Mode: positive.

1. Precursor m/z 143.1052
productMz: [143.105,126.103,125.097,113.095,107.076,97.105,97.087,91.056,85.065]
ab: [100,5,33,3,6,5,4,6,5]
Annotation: Ion C8H15O2+, likely [M+H]+ of C8H14O2; structure open. Eluted at 1.8 min.
Annotated peaks: m/z 85.065 C5H9O+; m/z 91.056 C7H7+; m/z 113.095 C7H13O+; m/z 125.097 C8H13O+; m/z 143.105 precursor

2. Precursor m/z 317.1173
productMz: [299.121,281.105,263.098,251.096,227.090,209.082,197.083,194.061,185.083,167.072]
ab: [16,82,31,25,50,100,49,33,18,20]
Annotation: Ion C14H21O8+, likely [M+H]+ of C14H20O8; structure open. Eluted at 2.5 min.
Annotated peaks: m/z 167.072 C9H11O3+; m/z 185.083 C9H13O4+; m/z 197.083 C10H13O4+; m/z 209.082 C11H13O4+; m/z 227.090 C11H15O5+; m/z 281.105 C14H17O6+

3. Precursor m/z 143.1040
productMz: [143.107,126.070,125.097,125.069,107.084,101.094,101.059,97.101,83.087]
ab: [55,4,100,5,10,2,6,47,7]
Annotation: Ion C8H15O2+, likely [M+H]+ of C8H14O2; structure open. Eluted at 2.9 min.
Candidates for C8H14O2 [M+H]+, with the chance of each: CCCC1CCCC(=O)O1, p=21%; gamma-Octanolactone, CCCCC1CCC(=O)O1, p=12%; other, p=67%
Annotated peaks: m/z 83.087 C6H11+; m/z 97.101 C7H13+; m/z 101.059 C5H9O2+; m/z 107.084 C8H11+; m/z 125.097 C8H13O+; m/z 143.107 precursor

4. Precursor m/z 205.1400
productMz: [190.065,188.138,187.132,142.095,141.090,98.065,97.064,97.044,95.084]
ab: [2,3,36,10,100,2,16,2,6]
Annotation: Ion C10H21O4+, likely [M+H]+ of C10H20O4; structure open. Eluted at 2.9 min.
Annotated peaks: m/z 95.084 C7H11+; m/z 97.064 C6H9O+; m/z 141.090 C8H13O2+; m/z 187.132 C10H19O3+

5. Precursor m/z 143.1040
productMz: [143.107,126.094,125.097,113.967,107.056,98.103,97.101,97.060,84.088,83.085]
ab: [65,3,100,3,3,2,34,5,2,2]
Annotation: Ion C8H15O2+, likely [M+H]+ of C8H14O2; structure open. Eluted at 2.9 min.
Candidates for C8H14O2 [M+H]+, with the chance of each: CCCC1CCCC(=O)O1, p=21%; gamma-Octanolactone, CCCCC1CCC(=O)O1, p=12%; other, p=67%
Annotated peaks: m/z 97.101 C7H13+; m/z 125.097 C8H13O+; m/z 143.107 precursor

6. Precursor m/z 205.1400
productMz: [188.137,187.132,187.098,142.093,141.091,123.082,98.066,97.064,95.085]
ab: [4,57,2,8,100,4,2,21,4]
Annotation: Ion C10H21O4+, likely [M+H]+ of C10H20O4; structure open. Eluted at 2.9 min.
Annotated peaks: m/z 95.085 C7H11+; m/z 97.064 C6H9O+; m/z 123.082 C8H11O+; m/z 141.091 C8H13O2+; m/z 187.132 C10H19O3+

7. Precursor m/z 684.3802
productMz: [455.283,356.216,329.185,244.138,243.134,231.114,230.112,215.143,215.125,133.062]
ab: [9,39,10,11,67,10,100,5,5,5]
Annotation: Ion C31H54N7O10+, likely [M+H]+ of C31H53N7O10; structure open. Class: Carboxylic acids and derivatives. Eluted at 3.0 min.
Annotated peaks: m/z 133.062 C4H9N2O3+; m/z 215.125 C7H15N6O2+; m/z 215.143 C15H19O+

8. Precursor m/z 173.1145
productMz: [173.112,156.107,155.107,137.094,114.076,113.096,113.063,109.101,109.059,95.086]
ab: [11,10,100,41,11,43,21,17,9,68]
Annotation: Ion C9H17O3+, likely [M+H]+ of C9H16O3; structure open. Eluted at 3.7 min.
Candidates for C9H16O3 [M+H]+, with the chance of each: Hexacyclonate, O=C(O)CC1(CO)CCCCC1, p=24%; 6-(2-hydroxybutyl)oxan-2-one, CCC(O)CC1CCCC(=O)O1, p=9%; FA 9:1+1O, O=CCCCCCCCC(=O)O, p=8%; 8-oxo-nonanoic acid, CC(=O)CCCCCCC(=O)O, p=7%; other, p=52%
Annotated peaks: m/z 95.086 C7H11+; m/z 109.101 C8H13+; m/z 113.096 C7H13O+; m/z 155.107 C9H15O2+

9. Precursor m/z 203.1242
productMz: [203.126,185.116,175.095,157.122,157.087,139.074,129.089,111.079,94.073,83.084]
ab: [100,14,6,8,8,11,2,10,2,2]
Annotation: Ion C10H19O4+, likely [M+H]+ of C10H18O4; structure open. Eluted at 4.0 min.
Candidates for C10H18O4 [M+H]+, with the chance of each: 8-ethoxy-8-oxooctanoic acid, CCOC(=O)CCCCCCC(=O)O, p=15%; other, p=85%
Annotated peaks: m/z 111.079 C7H11O+; m/z 139.074 C8H11O2+; m/z 157.087 C8H13O3+; m/z 157.122 C9H17O2+; m/z 175.095 C8H15O4+; m/z 185.116 C10H17O3+; m/z 203.126 precursor

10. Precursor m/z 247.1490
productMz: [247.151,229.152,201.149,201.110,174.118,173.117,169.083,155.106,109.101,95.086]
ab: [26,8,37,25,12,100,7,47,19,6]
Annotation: Ion C12H23O5+, likely [M+H]+ of C12H22O5; structure open. Eluted at 4.1 min.
Annotated peaks: m/z 95.086 C7H11+; m/z 109.101 C8H13+; m/z 155.106 C9H15O2+; m/z 173.117 C9H17O3+; m/z 201.149 C11H21O3+

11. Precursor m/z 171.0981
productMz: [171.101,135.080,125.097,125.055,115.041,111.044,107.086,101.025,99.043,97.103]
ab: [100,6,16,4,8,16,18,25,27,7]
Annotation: Ion C9H15O3+, likely [M+H]+ of C9H14O3; structure open. Eluted at 4.1 min.
Annotated peaks: m/z 97.103 C7H13+; m/z 99.043 C5H7O2+; m/z 101.025 C4H5O3+; m/z 107.086 C8H11+; m/z 111.044 C6H7O2+; m/z 125.097 C8H13O+; m/z 135.080 C9H11O+; m/z 171.101 precursor

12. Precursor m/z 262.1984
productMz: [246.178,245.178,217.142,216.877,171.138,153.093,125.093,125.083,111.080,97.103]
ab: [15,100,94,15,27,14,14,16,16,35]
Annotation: Ion C13H28NO4+, likely [M+NH4]+ of C13H24O4; structure open. Eluted at 5.7 min.
Candidates for C13H24O4 [M+NH4]+, with the chance of each: Diethyl azelate, CCOC(=O)CCCCCCCC(=O)OCC, p=30%; other, p=70%
Annotated peaks: m/z 97.103 C7H13+; m/z 111.080 C7H11O+; m/z 171.138 C10H19O2+; m/z 217.142 C11H21O4+; m/z 245.178 C13H25O4+

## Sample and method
Source: Mus musculus
MS platform: maXis
Preparation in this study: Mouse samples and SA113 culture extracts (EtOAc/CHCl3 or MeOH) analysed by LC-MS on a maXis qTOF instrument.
Group: G2
Title: Staphylococcus aureus SA113 - Mice atopic dermatitis experiments
